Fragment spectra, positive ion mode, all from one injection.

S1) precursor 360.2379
{219.1380, 13.3} {233.1535, 6.2} [C15H21O2+] {237.1488, 6.0} {251.1642, 39.6} [C15H23O3+] {261.1487, 100.0} [C16H21O3+ (C2H13NO3 lost)] {265.1796, 3.4} {279.1591, 18.7} [C16H23O4+ (C2H11NO2 lost)] {293.1748, 79.8} [C17H25O4+ (CH9NO2 lost)] {311.1850, 9.7} [C17H27O5+ (CH7NO lost)] {325.2009, 11.7} [C18H29O5+ (H2O + NH3 lost)]
-> Ion formula C18H34NO6+; adduct and structure open. Confidence 1.00. RT 1149 s.

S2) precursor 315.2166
{95.0856, 8.3} [C7H11+] {111.0441, 11.3} [C6H7O2+] {195.1744, 12.5} [C13H23O+] {201.1634, 6.6} [C15H21+] {209.1902, 15.1} [C14H25O+] {211.1480, 6.4} [C16H19+] {237.1850, 17.1} [C15H25O2+ (C2H6O3 lost)] {247.1692, 8.3} [C16H23O2+ (CH8O3 lost)] {265.1800, 39.0} [C16H25O3+ (CH6O2 lost)] {283.1905, 100.0} [C16H27O4+ (CH4O lost)]
-> Ion C17H31O5+, likely [M+H]+ of C17H30O5; structure open. Confidence 0.95. RT 1163 s.

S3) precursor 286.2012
{139.0757, 18.1} [C8H11O2+] {181.0860, 9.4} {195.1020, 10.5} {195.1379, 25.1} [C12H19O2+ (C3H9NO2 lost)] {209.1538, 9.1} [C13H21O2+ (C2H7NO2 lost)] {219.1378, 9.0} [C14H19O2+ (CH9NO2 lost)] {237.1487, 9.8} [C14H21O3+ (CH7NO lost)] {251.2006, 8.9} {254.1834, 25.2} {269.1749, 100.0} [C15H25O4+ (NH3 lost)]
-> Ion C15H28NO4+, likely [M+NH4]+ of C15H24O4; structure open. Confidence 0.98. RT 1153 s.

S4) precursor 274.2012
{109.1011, 10.5} [C8H13+] {123.1169, 10.5} [C9H15+] {137.1326, 11.7} [C10H17+] {161.1325, 21.0} [C12H17+] {179.1432, 21.6} [C12H19O+ (C2H9NO3 lost)] {207.1380, 28.9} [C13H19O2+ (CH9NO2 lost)] {225.1482, 14.4} [C13H21O3+ (CH7NO lost)] {239.1644, 21.1} [C14H23O3+ (H2O + NH3 lost)] {243.1593, 100.0} [C13H23O4+ (CH5N lost)] {257.1748, 16.0} [C14H25O4+ (NH3 lost)]
-> Ion formula C14H28NO4+; adduct and structure open. Confidence 1.00. RT 1145 s.

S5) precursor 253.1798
{95.0856, 21.3} [C7H11+] {119.0856, 33.2} [C9H11+] {123.0805, 18.0} [C8H11O+] {133.1012, 16.6} [C10H13+] {175.1482, 21.6} [C13H19+ (C2H6O3 lost)] {177.1275, 12.0} [C12H17O+ (C3H8O2 lost)] {193.1588, 24.8} [C13H21O+ (C2H4O2 lost)] {203.1432, 21.6} [C14H19O+ (CH6O2 lost)] {221.1537, 100.0} [C14H21O2+ (CH4O lost)] {253.1800, 71.4} [precursor]
-> Ion formula C15H25O3+; adduct and structure open. Confidence 1.00. RT 1154 s.

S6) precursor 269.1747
{95.0855, 16.0} [C7H11+] {163.1480, 15.0} [C12H19+] {177.0910, 21.7} {191.1432, 25.3} [C13H19O+ (C2H6O3 lost)] {195.1017, 100.0} [C11H15O3+ (C4H10O lost)] {209.1537, 40.2} [C13H21O2+ (C2H4O2 lost)] {219.1383, 33.7} [C14H19O2+ (CH6O2 lost)] {237.1487, 41.1} [C14H21O3+ (CH4O lost)] {255.1592, 15.3} [C14H23O4+ (CH2 lost)] {269.1742, 26.1} [precursor]
-> Ion formula C15H25O4+; adduct and structure open. Confidence 1.00. RT 1146 s.

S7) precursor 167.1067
{93.0699, 29.2} [C7H9+ (C3H6O2 lost)] {97.0285, 29.8} [C5H5O2+ (C5H10 lost)] {107.0855, 31.5} [C8H11+ (C2H4O2 lost)] {111.0441, 25.6} [C6H7O2+ (C4H8 lost)] {121.0648, 20.9} [C8H9O+ (C2H6O lost)] {121.1012, 41.6} [C9H13+ (CH2O2 lost)] {131.0856, 29.5} [C10H11+ (2 H2O lost)] {149.0962, 35.7} [C10H13O+ (H2O lost)] {149.1325, 20.7} {167.1067, 100.0} [precursor]
-> Ion formula C10H15O2+; adduct and structure open. Confidence 1.00. RT 1147 s.

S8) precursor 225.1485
{95.0856, 29.9} [C7H11+] {109.1013, 27.5} [C8H13+] {123.1169, 22.8} [C9H15+] {133.1013, 44.4} [C10H13+ (C3H8O3 lost)] {147.1169, 54.0} [C11H15+ (C2H6O3 lost)] {151.1118, 100.0} [C10H15O+ (C3H6O2 lost)] {161.1324, 19.6} [C12H17+ (CH2O2 + H2O lost)] {193.1225, 32.3} [C12H17O2+ (CH4O lost)] {207.1380, 20.3} [C13H19O2+ (H2O lost)] {225.1481, 36.0} [precursor]
-> Ion formula C13H21O3+; adduct and structure open. Confidence 1.00. RT 1136 s.

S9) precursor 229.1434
{95.0855, 30.8} [C7H11+] {109.1012, 28.5} [C8H13+] {137.0962, 38.0} [C9H13O+ (C3H8O3 lost)] {151.1482, 100.0} [C11H19+ (CH2O4 lost)] {165.0911, 10.0} [C10H13O2+ (C2H8O2 lost)] {169.1224, 12.9} [C10H17O2+ (C2H4O2 lost)] {169.1586, 16.4} {183.1744, 9.9} {211.1694, 9.4} {215.1641, 10.5}
-> Ion C12H21O4+, likely [M+H]+ of C12H20O4; structure open. Confidence 0.95. RT 1140 s.

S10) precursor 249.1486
{121.1012, 12.8} [C9H13+] {175.0753, 6.2} [C11H11O2+ (C4H10O lost)] {175.1120, 5.6} [C12H15O+ (C3H6O2 lost)] {179.0703, 27.7} [C10H11O3+ (C5H10 lost)] {189.1274, 10.7} [C13H17O+ (C2H4O2 lost)] {193.0858, 7.0} [C11H13O3+ (C4H8 lost)] {217.1225, 8.9} [C14H17O2+ (CH4O lost)] {218.1471, 6.4} {231.1381, 82.1} [C15H19O2+ (H2O lost)] {249.1486, 100.0} [precursor]
-> Ion C15H21O3+, likely [M+H]+ of C15H20O3; structure open. Confidence 0.75. RT 1156 s.

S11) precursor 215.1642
{67.0544, 9.6} [C5H7+] {69.0701, 4.5} [C5H9+] {81.0699, 56.2} [C6H9+] {95.0856, 41.0} [C7H11+] {137.1326, 100.0} [C10H17+ (C2H6O3 lost)] {147.1169, 20.7} [C11H15+ (CH8O3 lost)] {155.1430, 7.5} [C10H19O+ (C2H4O2 lost)] {165.1275, 28.1} [C11H17O+ (CH6O2 lost)] {183.1380, 13.0} [C11H19O2+ (CH4O lost)] {201.1487, 21.2} [C11H21O3+ (CH2 lost)]
-> Ion formula C12H23O3+; adduct and structure open. Confidence 1.00. RT 1144 s.

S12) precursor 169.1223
{67.0544, 26.8} [C5H7+] {69.0700, 26.9} [C5H9+] {81.0699, 46.8} [C6H9+ (C4H8O2 lost)] {105.0700, 19.5} [C8H9+ (C2H8O2 lost)] {107.0856, 51.2} [C8H11+ (C2H6O2 lost)] {109.0649, 18.7} [C7H9O+ (C3H8O lost)] {109.1013, 100.0} [C8H13+ (C2H4O2 lost)] {123.1169, 31.3} [C9H15+ (CH2O2 lost)] {133.1013, 51.5} [C10H13+ (2 H2O lost)] {151.1118, 26.2} [C10H15O+ (H2O lost)]
-> Ion formula C10H17O2+; adduct and structure open. Confidence 1.00. RT 1147 s.

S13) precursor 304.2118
{167.1434, 23.2} [C11H19O+] {177.1275, 25.8} [C12H17O+] {191.1068, 16.8} [C12H15O2+] {191.1795, 19.2} [C14H23+] {195.1381, 37.5} [C12H19O2+] {205.1223, 23.6} [C13H17O2+ (C2H13NO3 lost)] {223.1329, 54.1} [C13H19O3+ (C2H11NO2 lost)] {241.1435, 100.0} [C13H21O4+ (C2H9NO lost)] {255.1594, 68.5} [C14H23O4+ (CH7NO lost)] {269.1535, 23.5}
-> Ion formula C15H30NO5+; adduct and structure open. Confidence 0.99. RT 1146 s.

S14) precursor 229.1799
{81.0699, 15.5} [C6H9+] {95.0856, 34.7} [C7H11+] {105.0699, 15.4} [C8H9+] {109.1013, 27.4} [C8H13+] {121.1012, 29.4} [C9H13+] {151.1483, 70.4} [C11H19+ (C2H6O3 lost)] {161.1325, 100.0} [C12H17+ (CH8O3 lost)] {179.1431, 25.4} [C12H19O+ (CH6O2 lost)] {183.1745, 29.5} [C12H23O+ (CH2O2 lost)] {215.1643, 33.4} [C12H23O3+ (CH2 lost)]
-> Ion formula C13H25O3+; adduct and structure open. Confidence 1.00. RT 1163 s.

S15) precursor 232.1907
{71.0492, 8.9} [C4H7O+] {81.0700, 23.2} [C6H9+] {95.0856, 13.9} [C7H11+] {137.1326, 67.6} [C10H17+ (C2H9NO3 lost)] {147.1170, 13.2} [C11H15+ (CH11NO3 lost)] {155.1434, 4.3} [C10H19O+ (C2H7NO2 lost)] {165.1276, 20.5} [C11H17O+ (CH9NO2 lost)] {183.1381, 26.8} [C11H19O2+ (CH7NO lost)] {201.1487, 100.0} [C11H21O3+ (CH5N lost)] {215.1646, 22.2} [C12H23O3+ (NH3 lost)]
-> Ion formula C12H26NO3+; adduct and structure open. Confidence 1.00. RT 1135 s.

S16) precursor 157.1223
{55.0545, 36.8} [C4H7+] {69.0700, 100.0} [C5H9+ (C4H8O2 lost)] {93.0699, 44.6} [C7H9+ (C2H8O2 lost)] {97.0648, 56.4} [C6H9O+ (C3H8O lost)] {97.1012, 78.7} [C7H13+ (C2H4O2 lost)] {111.0805, 50.0} [C7H11O+ (C2H6O lost)] {121.1012, 52.7} [C9H13+ (2 H2O lost)] {139.0754, 57.4} {139.1118, 85.9} [C9H15O+ (H2O lost)] {157.1224, 68.1} [precursor]
-> Ion formula C9H17O2+; adduct and structure open. Confidence 1.00. RT 1137 s.

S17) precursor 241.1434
{83.0491, 10.9} [C5H7O+] {111.0441, 33.2} [C6H7O2+] {149.1326, 21.3} [C11H17+ (C2H4O4 lost)] {159.1169, 10.6} [C12H15+ (CH6O4 lost)] {167.1431, 100.0} [C11H19O+ (C2H2O3 lost)] {177.1274, 13.2} [C12H17O+ (CH2O2 + H2O lost)] {195.1380, 30.6} [C12H19O2+ (CH2O2 lost)] {205.1224, 15.4} [C13H17O2+ (2 H2O lost)] {223.1329, 24.9} [C13H19O3+ (H2O lost)] {241.1435, 59.9} [precursor]
-> Ion formula C13H21O4+; adduct and structure open. Confidence 0.97. RT 1149 s.

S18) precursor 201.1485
{81.0700, 45.8} [C6H9+] {95.0856, 24.5} [C7H11+] {107.0856, 25.0} [C8H11+ (C3H10O3 lost)] {109.1013, 72.9} [C8H13+ (C3H8O3 lost)] {123.1169, 48.9} [C9H15+ (C2H6O3 lost)] {133.1013, 85.9} [C10H13+ (CH8O3 lost)] {137.1326, 38.5} [C10H17+ (CH2O2 + H2O lost)] {151.1118, 37.9} [C10H15O+ (CH6O2 lost)] {169.1224, 100.0} [C10H17O2+ (CH4O lost)] {201.1480, 16.6} [precursor]
-> Ion formula C11H21O3+; adduct and structure open. Confidence 1.00. RT 1159 s.

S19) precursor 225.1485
{95.0855, 61.4} [C7H11+] {109.1012, 61.8} [C8H13+] {121.1012, 81.3} [C9H13+] {123.0804, 51.7} [C8H11O+] {133.1012, 58.1} [C10H13+ (C3H8O3 lost)] {147.1168, 87.1} [C11H15+ (C2H6O3 lost)] {165.1274, 61.1} [C11H17O+ (C2H4O2 lost)] {193.1223, 89.5} [C12H17O2+ (CH4O lost)] {197.1535, 93.2} [C12H21O2+ (CO lost)] {225.1482, 100.0} [precursor]
-> Ion formula C13H21O3+; adduct and structure open. Confidence 1.00. RT 1158 s.

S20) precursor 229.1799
{69.0699, 23.5} [C5H9+] {95.0855, 50.7} [C7H11+] {109.1012, 50.6} [C8H13+] {111.0804, 25.6} [C7H11O+] {137.0962, 60.1} {151.1482, 47.8} [C11H19+ (C2H6O3 lost)] {153.1274, 39.7} [C10H17O+ (C3H8O2 lost)] {169.1224, 28.8} [C10H17O2+ (C3H8O lost)] {183.1744, 75.5} [C12H23O+ (CH2O2 lost)] {211.1693, 100.0} [C13H23O2+ (H2O lost)]
-> Ion C13H25O3+, likely [M+H]+ of C13H24O3; structure open. Confidence 0.95. RT 1138 s.

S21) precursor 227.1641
{95.0855, 60.7} [C7H11+] {109.1012, 100.0} [C8H13+] {121.1012, 48.2} [C9H13+] {123.1169, 60.4} [C9H15+] {125.0598, 48.5} [C7H9O2+] {135.1169, 46.0} [C10H15+ (C3H8O3 lost)] {139.0754, 65.2} [C8H11O2+ (C5H12O lost)] {149.1326, 78.1} [C11H17+ (C2H6O3 lost)] {151.1482, 51.9} [C11H19+ (C2H4O3 lost)] {153.0911, 56.8} [C9H13O2+ (C4H10O lost)]
-> Ion C13H23O3+, likely [M+H]+ of C13H22O3; structure open. Confidence 0.81. RT 1158 s.

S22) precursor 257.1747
{95.0855, 6.7} [C7H11+] {123.0805, 6.5} [C8H11O+] {137.1326, 8.3} [C10H17+] {161.1325, 41.6} [C12H17+ (C2H8O4 lost)] {171.1169, 7.6} [C13H15+ (CH10O4 lost)] {179.1431, 29.1} [C12H19O+ (C2H6O3 lost)] {189.1275, 17.8} [C13H17O+ (CH8O3 lost)] {207.1381, 27.9} [C13H19O2+ (CH6O2 lost)] {225.1487, 7.8} [C13H21O3+ (CH4O lost)] {243.1593, 100.0} [C13H23O4+ (CH2 lost)]
-> Ion formula C14H25O4+; adduct and structure open. Confidence 1.00. RT 1136 s.

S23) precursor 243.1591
{123.1169, 40.8} [C9H15+] {133.1012, 46.9} [C10H13+] {147.1169, 59.8} [C11H15+ (C2H8O4 lost)] {161.1326, 37.1} [C12H17+ (CH6O4 lost)] {165.1275, 43.7} [C11H17O+ (C2H6O3 lost)] {179.1795, 40.5} {193.1224, 33.5} [C12H17O2+ (CH6O2 lost)] {211.1329, 30.8} [C12H19O3+ (CH4O lost)] {225.1485, 100.0} [C13H21O3+ (H2O lost)] {243.1592, 93.2} [precursor]
-> Ion formula C13H23O4+; adduct and structure open. Confidence 1.00. RT 1142 s.

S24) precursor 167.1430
{83.0856, 4.9} [C6H11+ (C5H8O lost)] {93.0700, 7.8} [C7H9+ (C4H10O lost)] {97.0649, 4.6} [C6H9O+ (C5H10 lost)] {107.0856, 12.2} [C8H11+ (C3H8O lost)] {111.0805, 8.5} [C7H11O+ (C4H8 lost)] {121.1012, 8.9} [C9H13+ (C2H6O lost)] {125.0962, 8.4} [C8H13O+ (C3H6 lost)] {149.0963, 5.4} {149.1326, 14.3} [C11H17+ (H2O lost)] {167.1431, 100.0} [precursor]
-> Ion formula C11H19O+; adduct and structure open. Confidence 1.00. RT 1161 s.

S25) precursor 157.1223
{69.0700, 100.0} [C5H9+ (C4H8O2 lost)] {83.0856, 37.9} [C6H11+ (C3H6O2 lost)] {93.0700, 42.1} [C7H9+ (C2H8O2 lost)] {97.0649, 45.9} [C6H9O+ (C3H8O lost)] {97.1013, 83.6} [C7H13+ (C2H4O2 lost)] {111.0806, 45.0} [C7H11O+ (C2H6O lost)] {111.1169, 38.3} [C8H15+ (CH2O2 lost)] {121.1013, 53.6} [C9H13+ (2 H2O lost)] {139.0755, 55.7} {139.1119, 82.8} [C9H15O+ (H2O lost)]
-> Ion formula C9H17O2+; adduct and structure open. Likely class: Lactones. Confidence 1.00. RT 1160 s.

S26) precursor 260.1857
{123.1169, 9.0} [C9H15+] {133.1014, 10.2} [C10H13+] {147.1169, 13.8} [C11H15+] {165.1274, 16.9} [C11H17O+ (C2H9NO3 lost)] {182.1621, 10.1} {193.1222, 12.0} [C12H17O2+ (CH9NO2 lost)] {211.1329, 18.6} [C12H19O3+ (CH7NO lost)] {225.1486, 100.0} [C13H21O3+ (H2O + NH3 lost)] {229.1436, 11.8} [C12H21O4+ (CH5N lost)] {243.1591, 15.6} [C13H23O4+ (NH3 lost)]
-> Ion formula C13H26NO4+; adduct and structure open. Confidence 1.00. RT 1143 s.

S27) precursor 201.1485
{81.0699, 73.2} [C6H9+] {95.0856, 59.1} [C7H11+] {109.1012, 45.2} [C8H13+ (C3H8O3 lost)] {123.1168, 71.3} [C9H15+ (C2H6O3 lost)] {133.1012, 29.3} [C10H13+ (CH8O3 lost)] {137.1326, 100.0} [C10H17+ (CH2O2 + H2O lost)] {141.1274, 51.6} [C9H17O+ (C2H4O2 lost)] {147.1169, 43.4} [C11H15+ (3 H2O lost)] {169.1224, 76.1} [C10H17O2+ (CH4O lost)] {201.1485, 79.1} [precursor]
-> Ion formula C11H21O3+; adduct and structure open. May be an in-source fragment. Confidence 1.00. RT 1138 s.

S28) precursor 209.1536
{95.0855, 14.8} [C7H11+] {107.0855, 14.7} [C8H11+] {109.1012, 11.7} [C8H13+] {121.1012, 14.0} [C9H13+ (C4H8O2 lost)] {135.1168, 20.0} [C10H15+ (C3H6O2 lost)] {149.0962, 19.5} [C10H13O+ (C3H8O lost)] {149.1326, 14.1} [C11H17+ (C2H4O2 lost)] {153.1274, 16.6} [C10H17O+ (C3H4O lost)] {163.1482, 10.4} [C12H19+ (CH2O2 lost)] {209.1536, 100.0} [precursor]
-> Ion formula C13H21O2+; adduct and structure open. Confidence 1.00. RT 1137 s.

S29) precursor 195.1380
{81.0700, 18.1} [C6H9+] {93.0700, 18.7} [C7H9+] {107.0856, 21.1} [C8H11+ (C4H8O2 lost)] {121.1013, 22.7} [C9H13+ (C3H6O2 lost)] {133.1013, 27.0} [C10H13+ (C2H6O2 lost)] {135.1169, 32.8} [C10H15+ (C2H4O2 lost)] {149.1326, 20.6} [C11H17+ (CH2O2 lost)] {177.0911, 24.8} {177.1275, 23.2} [C12H17O+ (H2O lost)] {195.1381, 100.0} [precursor]
-> Ion formula C12H19O2+; adduct and structure open. Confidence 1.00. RT 1151 s.

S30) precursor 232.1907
{81.0699, 35.4} [C6H9+] {137.1326, 69.0} [C10H17+ (C2H9NO3 lost)] {140.1151, 42.0} {155.1432, 32.8} [C10H19O+ (C2H7NO2 lost)] {164.1515, 51.7} {165.1275, 29.4} [C11H17O+ (CH9NO2 lost)] {182.1622, 26.7} {183.1380, 81.2} [C11H19O2+ (CH7NO lost)] {201.1486, 100.0} [C11H21O3+ (CH5N lost)] {218.1469, 31.2}
-> Ion C12H26NO3+, likely [M+NH4]+ of C12H22O3; structure open. Confidence 0.93. RT 1155 s.

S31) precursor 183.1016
{57.0702, 85.9} [C4H9+] {81.0699, 42.1} [C6H9+] {95.0856, 39.1} [C7H11+ (C3H4O3 lost)] {99.0441, 100.0} [C5H7O2+ (C5H8O lost)] {105.0336, 71.3} [C7H5O+ (C3H10O2 lost)] {109.1013, 36.2} [C8H13+ (C2H2O3 lost)] {137.1326, 41.4} {155.1068, 43.8} [C9H15O2+ (CO lost)] {155.1431, 43.0} {183.1017, 39.0} [precursor]
-> Ion formula C10H15O3+; adduct and structure open. Confidence 1.00. RT 1151 s.

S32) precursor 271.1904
{73.0284, 27.0} [C3H5O2+] {85.1012, 100.0} [C6H13+] {95.0855, 28.1} [C7H11+] {135.1168, 36.9} [C10H15+] {157.1224, 83.5} [C9H17O2+] {175.1482, 58.3} [C13H19+ (C2H8O4 lost)] {193.1588, 83.4} [C13H21O+ (C2H6O3 lost)] {221.1537, 95.8} [C14H21O2+ (CH6O2 lost)] {239.1645, 27.6} [C14H23O3+ (CH4O lost)] {257.1749, 36.7} [C14H25O4+ (CH2 lost)]
-> Ion formula C15H27O4+; adduct and structure open. Confidence 1.00. RT 1146 s.

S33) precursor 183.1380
{67.0544, 26.3} [C5H7+] {81.0699, 99.5} [C6H9+] {95.0856, 86.8} [C7H11+ (C4H8O2 lost)] {105.0336, 71.2} {123.1168, 23.4} [C9H15+ (C2H4O2 lost)] {125.0962, 31.8} [C8H13O+ (C3H6O lost)] {137.1326, 100.0} [C10H17+ (CH2O2 lost)] {155.1430, 55.7} [C10H19O+ (CO lost)] {165.1274, 33.3} [C11H17O+ (H2O lost)] {183.1380, 34.8} [precursor]
-> Ion formula C11H19O2+; adduct and structure open. Confidence 1.00. RT 1156 s.

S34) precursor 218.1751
{69.0700, 2.7} {81.0699, 3.1} {91.0543, 2.3} {107.0856, 5.9} [C8H11+] {109.1012, 19.5} [C8H13+] {123.1169, 5.8} [C9H15+ (C2H9NO3 lost)] {133.1012, 31.0} [C10H13+ (CH11NO3 lost)] {151.1118, 15.5} [C10H15O+ (CH9NO2 lost)] {169.1223, 100.0} [C10H17O2+ (CH7NO lost)] {201.1485, 3.7}
-> Ion formula C11H24NO3+; adduct and structure open. Confidence 1.00. RT 1148 s.

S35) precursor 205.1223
{87.0441, 36.7} [C4H7O2+] {145.1012, 7.5} [C11H13+ (C2H4O2 lost)] {147.0805, 22.8} [C10H11O+ (C3H6O lost)] {149.0235, 5.2} {159.1169, 6.1} [C12H15+ (CH2O2 lost)] {161.0962, 6.3} [C11H13O+ (C2H4O lost)] {163.1118, 11.2} [C11H15O+ (C2H2O lost)] {177.1274, 5.5} [C12H17O+ (CO lost)] {187.1118, 21.8} [C13H15O+ (H2O lost)] {205.1224, 100.0} [precursor]
-> Ion formula C13H17O2+; adduct and structure open. Confidence 0.99. RT 1136 s.

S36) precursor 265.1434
{119.0855, 24.5} [C9H11+] {137.0962, 25.7} [C9H13O+] {149.0598, 46.9} [C9H9O2+] {165.0911, 39.7} [C10H13O2+] {197.1172, 13.2} [C11H17O3+ (C4H4O lost)] {205.1224, 76.2} [C13H17O2+ (C2H4O2 lost)] {233.1173, 100.0} [C14H17O3+ (CH4O lost)] {233.1536, 22.4} {247.1693, 16.0} {265.1441, 19.7} [precursor]
-> Ion formula C15H21O4+; adduct and structure open. Confidence 1.00. RT 1148 s.

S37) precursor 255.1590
{111.0441, 43.5} [C6H7O2+] {149.1325, 27.4} [C11H17+] {167.1431, 84.2} [C11H19O+ (C3H4O3 lost)] {177.1275, 28.7} [C12H17O+ (C2H6O3 lost)] {195.1380, 53.2} [C12H19O2+ (C2H4O2 lost)] {205.1225, 45.7} [C13H17O2+ (CH6O2 lost)] {223.1330, 73.3} [C13H19O3+ (CH4O lost)] {237.1850, 21.1} {241.1435, 100.0} [C13H21O4+ (CH2 lost)] {255.1591, 21.6} [precursor]
-> Ion formula C14H23O4+; adduct and structure open. Confidence 1.00. RT 1154 s.

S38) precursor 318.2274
{95.0856, 9.0} [C7H11+] {173.1326, 53.9} [C13H17+] {175.1482, 15.4} [C13H19+] {191.1432, 37.4} [C13H19O+] {193.1588, 18.7} [C13H21O+] {219.1379, 9.8} [C14H19O2+ (C2H13NO3 lost)] {223.1694, 100.0} [C14H23O2+ (C2H9NO3 lost)] {237.1487, 23.2} [C14H21O3+ (C2H11NO2 lost)] {269.1749, 42.4} [C15H25O4+ (CH7NO lost)] {301.2007, 10.3} [C16H29O5+ (NH3 lost)]
-> Ion formula C16H32NO5+; adduct and structure open. Confidence 1.00. RT 1161 s.

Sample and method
Listed for the study as a whole: Synechococcus, environmental samples
Acquired on: Q Exactive HF
Preparation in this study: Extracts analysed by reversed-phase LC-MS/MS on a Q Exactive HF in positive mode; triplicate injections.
Method: positive mode LC-MS/MS, Q Exactive HF
Title: DOM Interlab-LCMS 2021 - Lab24
Keywords: InterLab Study, DOM
Accession: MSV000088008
